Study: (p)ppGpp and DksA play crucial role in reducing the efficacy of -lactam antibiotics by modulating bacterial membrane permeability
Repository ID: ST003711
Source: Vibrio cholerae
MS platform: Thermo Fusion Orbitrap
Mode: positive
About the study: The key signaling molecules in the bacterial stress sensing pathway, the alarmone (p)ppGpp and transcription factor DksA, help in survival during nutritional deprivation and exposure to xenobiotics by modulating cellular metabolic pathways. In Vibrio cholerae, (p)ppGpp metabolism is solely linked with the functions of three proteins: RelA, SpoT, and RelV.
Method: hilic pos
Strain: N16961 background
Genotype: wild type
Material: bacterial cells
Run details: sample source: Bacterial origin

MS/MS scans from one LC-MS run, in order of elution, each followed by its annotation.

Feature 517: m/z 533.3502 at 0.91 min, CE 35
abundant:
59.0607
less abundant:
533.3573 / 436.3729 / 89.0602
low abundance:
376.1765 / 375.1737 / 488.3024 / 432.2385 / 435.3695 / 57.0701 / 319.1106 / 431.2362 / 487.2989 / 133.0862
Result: The ion is C30H50N2O4P+. This ion alone may not settle the call. (p = 0.96).
Fragment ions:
57.0701: C4H9+
59.0607: C2H7N2+
319.1106: C17H20O4P+
375.1737: C21H28O4P+
431.2362: C25H36O4P+
533.3573: C30H50N2O4P+ precursor

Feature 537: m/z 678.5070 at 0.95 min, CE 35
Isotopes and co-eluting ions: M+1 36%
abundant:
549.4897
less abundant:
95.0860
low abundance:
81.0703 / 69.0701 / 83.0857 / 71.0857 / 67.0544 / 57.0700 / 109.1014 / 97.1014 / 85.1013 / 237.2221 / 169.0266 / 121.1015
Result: The ion is C36H73NO8P+. (p = 1.00).
Fragment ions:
57.0700: C4H9+
67.0544: C5H7+
69.0701: C5H9+
71.0857: C5H11+
81.0703: C6H9+
83.0857: C6H11+
95.0860: C7H11+
97.1014: C7H13+
109.1014: C8H13+
549.4897: C35H65O4+

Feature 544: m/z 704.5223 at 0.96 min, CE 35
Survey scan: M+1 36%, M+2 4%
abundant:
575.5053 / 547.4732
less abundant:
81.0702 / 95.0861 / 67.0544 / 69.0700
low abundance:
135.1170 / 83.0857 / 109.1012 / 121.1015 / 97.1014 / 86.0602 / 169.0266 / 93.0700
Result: The ion is C38H75NO8P+. Class: Glycerophospholipids. (p = 0.92).
Fragment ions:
67.0544: C5H7+
69.0700: C5H9+
81.0702: C6H9+
83.0857: C6H11+
86.0602: C4H8NO+
93.0700: C7H9+
95.0861: C7H11+
97.1014: C7H13+
109.1012: C8H13+
121.1015: C9H13+
135.1170: C10H15+
169.0266: C4H10O5P+
547.4732: C35H63O4+
575.5053: C37H67O4+

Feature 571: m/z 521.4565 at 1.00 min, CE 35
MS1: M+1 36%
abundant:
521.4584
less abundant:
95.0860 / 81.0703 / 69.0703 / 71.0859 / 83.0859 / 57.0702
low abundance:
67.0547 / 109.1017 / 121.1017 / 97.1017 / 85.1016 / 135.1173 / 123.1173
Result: The ion is C33H61O4+. Class: Glycerolipids. (p = 0.99).
Fragment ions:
57.0702: C4H9+
67.0547: C5H7+
69.0703: C5H9+
71.0859: C5H11+
81.0703: C6H9+
83.0859: C6H11+
85.1016: C6H13+
95.0860: C7H11+
97.1017: C7H13+
109.1017: C8H13+
121.1017: C9H13+
123.1173: C9H15+
135.1173: C10H15+
521.4584: C33H61O4+ precursor

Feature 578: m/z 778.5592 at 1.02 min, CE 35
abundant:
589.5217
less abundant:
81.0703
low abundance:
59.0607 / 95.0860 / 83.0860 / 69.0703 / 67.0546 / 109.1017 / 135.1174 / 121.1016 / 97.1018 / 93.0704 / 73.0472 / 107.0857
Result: [M+NH4]+ of PG 35:2, C41H77O10P (rule-based lipid annotation).
Fragment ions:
67.0546: C5H7+
69.0703: C5H9+
81.0703: C6H9+
83.0860: C6H11+
95.0860: C7H11+
109.1017: C8H13+
121.1016: C9H13+
135.1174: C10H15+
589.5217: C38H69O4+

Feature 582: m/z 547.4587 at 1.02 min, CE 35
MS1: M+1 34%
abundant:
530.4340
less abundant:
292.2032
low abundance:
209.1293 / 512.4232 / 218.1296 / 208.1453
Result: Tentative composition C32H59N4O3+. (p = 0.82).
Fragment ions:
209.1293: C11H17N2O2+
218.1296: C12H16N3O+
292.2032: C16H26N3O2+
512.4232: C32H54N3O2+ (loss of H2O + NH3)
530.4340: C32H56N3O3+ (loss of NH3)

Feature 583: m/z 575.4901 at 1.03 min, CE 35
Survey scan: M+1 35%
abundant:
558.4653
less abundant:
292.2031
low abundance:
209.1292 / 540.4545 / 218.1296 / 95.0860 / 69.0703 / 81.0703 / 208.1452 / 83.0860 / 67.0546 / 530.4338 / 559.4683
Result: Tentative composition C34H63N4O3+. (p = 0.80).
Fragment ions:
209.1292: C11H17N2O2+
218.1296: C12H16N3O+
292.2031: C16H26N3O2+
540.4545: C34H58N3O2+ (loss of H2O + NH3)
558.4653: C34H60N3O3+ (loss of NH3)

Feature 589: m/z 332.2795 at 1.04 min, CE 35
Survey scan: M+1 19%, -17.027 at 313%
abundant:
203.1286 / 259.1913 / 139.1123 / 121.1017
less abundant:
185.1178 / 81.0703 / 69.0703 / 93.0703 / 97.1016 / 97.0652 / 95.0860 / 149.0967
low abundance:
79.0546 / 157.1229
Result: [M+NH4]+ of C18H34O4: Dibutyl sebacate, CCCCOC(=O)CCCCCCCCC(=O)OCCCC. Class: Fatty Acyls. (p = 0.95).
Fragment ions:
69.0703: C5H9+
79.0546: C6H7+
81.0703: C6H9+
93.0703: C7H9+
95.0860: C7H11+
97.0652: C6H9O+
97.1016: C7H13+
121.1017: C9H13+
139.1123: C9H15O+
149.0967: C10H13O+
157.1229: C9H17O2+ from *CCCCC(=O)OCCCC
203.1286: C10H19O4+
259.1913: C14H27O4+ from *OC(=O)CCCCCCCCC(=O)OCCCC
Chance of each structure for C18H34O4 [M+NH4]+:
Dibutyl sebacate, CCCCOC(=O)CCCCCCCCC(=O)OCCCC, p=0.95
none of these, p=0.05
